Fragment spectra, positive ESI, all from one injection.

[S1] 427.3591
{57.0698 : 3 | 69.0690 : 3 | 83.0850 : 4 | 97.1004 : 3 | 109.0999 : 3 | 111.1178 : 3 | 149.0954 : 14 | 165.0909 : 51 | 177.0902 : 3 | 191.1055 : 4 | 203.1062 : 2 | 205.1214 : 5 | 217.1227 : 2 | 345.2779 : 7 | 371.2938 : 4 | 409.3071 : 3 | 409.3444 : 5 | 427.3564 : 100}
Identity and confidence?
Ion formula C29H47O2+; adduct and structure open. Retention time: 3.6 min.
Assigned peaks: 427.3564: C29H47O2+ precursor; 371.2938: C25H39O2+ loss of C4H8; 345.2779: C23H37O2+ loss of C6H10; 217.1227: C14H17O2+; 205.1214: C13H17O2+; 203.1062: C13H15O2+; 191.1055: C12H15O2+; 177.0902: C11H13O2+; 165.0909: C10H13O2+; 149.0954: C10H13O+; 97.1004: C7H13+; 83.0850: C6H11+; 69.0690: C5H9+; 57.0698: C4H9+
Chance of each structure for C29H46O2 [M+H]+: 43% CC(C)=CCCC(C)=CCCC(C)CCCC1(C)CCc2c(C)c(O)c(C)c(C)c2O1; 5% C=CC(C(C)CCC=C(C)CCCC(C)C)C1(C)CCc2c(C)c(O)c(C)c(C)c2O1; 3% CC(C)=CCCC(C)=CCCC(C)=CCCC(C)CCc1c(C)c(O)c(C)c(C)c1O; 49% something else

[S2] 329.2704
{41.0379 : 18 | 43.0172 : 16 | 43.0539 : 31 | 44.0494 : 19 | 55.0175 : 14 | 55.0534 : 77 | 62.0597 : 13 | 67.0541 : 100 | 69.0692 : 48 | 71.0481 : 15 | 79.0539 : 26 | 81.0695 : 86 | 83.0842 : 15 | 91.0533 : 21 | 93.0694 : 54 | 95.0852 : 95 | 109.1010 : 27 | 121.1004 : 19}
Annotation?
Ion C19H37O4+, likely [M+H]+ of C19H36O4; structure open. Likely class: Fatty Acyls. Retention time: 3.7 min.
Assigned peaks: 121.1004: C9H13+; 109.1010: C8H13+; 95.0852: C7H11+; 93.0694: C7H9+; 91.0533: C7H7+; 81.0695: C6H9+; 79.0539: C6H7+; 71.0481: C4H7O+; 69.0692: C5H9+; 67.0541: C5H7+; 55.0534: C4H7+; 55.0175: C3H3O+; 43.0539: C3H7+; 43.0172: C2H3O+; 41.0379: C3H5+

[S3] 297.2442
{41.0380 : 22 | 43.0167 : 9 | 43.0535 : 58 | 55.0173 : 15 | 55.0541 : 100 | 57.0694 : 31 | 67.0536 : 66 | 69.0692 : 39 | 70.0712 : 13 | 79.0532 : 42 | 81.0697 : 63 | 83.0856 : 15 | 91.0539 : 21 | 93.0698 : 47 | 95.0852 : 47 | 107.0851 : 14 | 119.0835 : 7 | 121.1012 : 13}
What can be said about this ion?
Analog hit: MG 16:1 | [M+H-H2O]+ | delta -14.0157 | -CH2. That gives C18H33O3+. Treat the relationship as a lead only. Retention time: 3.8 min.
Assigned peaks: 121.1012: C9H13+ loss of C9H20O3; 107.0851: C8H11+ loss of C10H22O3; 95.0852: C7H11+; 93.0698: C7H9+; 83.0856: C6H11+; 81.0697: C6H9+; 79.0532: C6H7+; 69.0692: C5H9+; 67.0536: C5H7+; 57.0694: C4H9+; 55.0541: C4H7+; 43.0535: C3H7+; 41.0380: C3H5+

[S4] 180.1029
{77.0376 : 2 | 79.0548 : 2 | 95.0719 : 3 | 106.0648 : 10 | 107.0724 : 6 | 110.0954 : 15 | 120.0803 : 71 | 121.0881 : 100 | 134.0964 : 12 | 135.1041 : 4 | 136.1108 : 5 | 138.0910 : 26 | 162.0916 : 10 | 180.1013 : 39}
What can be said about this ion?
Ion formula C10H14NO2+; adduct and structure open. Likely class: Pyridines and derivatives. Retention time: 4.3 min.
Assigned peaks: 180.1013: C10H14NO2+ precursor; 162.0916: C10H12NO+ loss of H2O; 138.0910: C8H12NO+ loss of C2H2O; 134.0964: C9H12N+ loss of CH2O2; 121.0881: C8H11N+•; 120.0803: C8H10N+ loss of C2H4O2; 110.0954: C7H12N+ loss of C3H2O2; 106.0648: C7H8N+ loss of C3H6O2

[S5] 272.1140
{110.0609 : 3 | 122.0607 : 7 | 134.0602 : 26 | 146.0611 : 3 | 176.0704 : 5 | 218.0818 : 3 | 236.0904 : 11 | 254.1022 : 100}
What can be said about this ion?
Ion C12H18NO6+, likely [M+H]+ of C12H17NO6; structure open. Retention time: 9.3 min.
Assigned peaks: 254.1022: C12H16NO5+ loss of H2O; 236.0904: C12H14NO4+ loss of 2 H2O; 176.0704: C10H10NO2+ loss of C2H8O4; 134.0602: C8H8NO+ loss of C4H10O5; 122.0607: C7H8NO+ loss of C5H10O5
Chance of each structure for C12H17NO6 [M+H]+: 7% OCC1OC(O)C(Nc2ccc(O)cc2)C(O)C1O (in silico); 4% 2-(4-hydroxyanilino)-6-(hydroxymethyl)oxane-3,4,5-triol, OCC1OC(Nc2ccc(O)cc2)C(O)C(O)C1O; 89% something else

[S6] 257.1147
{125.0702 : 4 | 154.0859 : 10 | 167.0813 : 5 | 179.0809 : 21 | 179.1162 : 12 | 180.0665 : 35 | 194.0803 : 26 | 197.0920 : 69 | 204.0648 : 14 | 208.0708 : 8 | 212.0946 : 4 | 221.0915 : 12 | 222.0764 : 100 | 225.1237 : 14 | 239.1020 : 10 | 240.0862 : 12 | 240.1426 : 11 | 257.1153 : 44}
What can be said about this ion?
Ion formula C11H17N2O5+; adduct and structure open. Retention time: 9.5 min.
Assigned peaks: 257.1153: C11H17N2O5+ precursor; 240.0862: C11H14NO5+ loss of NH3; 239.1020: C11H15N2O4+ loss of H2O; 222.0764: C11H12NO4+ loss of H2O + NH3; 221.0915: C11H13N2O3+ loss of 2 H2O; 204.0648: C11H10NO3+ loss of 2 H2O + NH3; 197.0920: C9H13N2O3+ loss of C2H4O2; 194.0803: C10H12NO3+ loss of CH5NO2; 179.0809: C9H11N2O2+ loss of C2H6O3; 167.0813: C8H11N2O2+ loss of C3H6O3; 154.0859: C8H12NO2+ loss of C3H5NO3; 125.0702: C6H9N2O+ loss of C5H8O4

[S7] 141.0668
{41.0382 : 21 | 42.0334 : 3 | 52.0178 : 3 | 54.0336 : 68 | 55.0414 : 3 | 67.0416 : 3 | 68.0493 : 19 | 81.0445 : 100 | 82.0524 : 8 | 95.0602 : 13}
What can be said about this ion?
Ion C6H9N2O2+, likely [M+H]+ of C6H8N2O2; structure open. Retention time: 12.0 min.
Assigned peaks: 95.0602: C5H7N2+ loss of CH2O2; 81.0445: C4H5N2+ loss of C2H4O2; 68.0493: C4H6N+ loss of C2H3NO2; 54.0336: C3H4N+ loss of C3H5NO2; 41.0382: C3H5+ loss of C3H4N2O2
Chance of each structure for C6H8N2O2 [M+H]+: 39% imidazole propionate, O=C(O)CCc1c[nH]cn1; 5% O=C(O)CC1C=CNC=N1 (in silico); 4% 2-(1,2-dihydropyrazin-2-yl)acetic acid, O=C(O)CC1C=NC=CN1; 52% something else

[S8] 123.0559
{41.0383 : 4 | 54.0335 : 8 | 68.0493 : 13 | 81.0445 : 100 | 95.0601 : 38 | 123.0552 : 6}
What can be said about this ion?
Ion formula C6H7N2O+; adduct and structure open. Retention time: 12.1 min.
Assigned peaks: 123.0552: C6H7N2O+ precursor; 95.0601: C5H7N2+ loss of CO; 81.0445: C4H5N2+ loss of C2H2O; 68.0493: C4H6N+ loss of C2HNO; 54.0335: C3H4N+ loss of C3H3NO; 41.0383: C3H5+ loss of C3H2N2O

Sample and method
Sample origin: Mus musculus
Instrument: Agilent 6545 series quadrupole
Run details: mouse group: C; time: day 5; strain: C57BL/6; material: feces
Project: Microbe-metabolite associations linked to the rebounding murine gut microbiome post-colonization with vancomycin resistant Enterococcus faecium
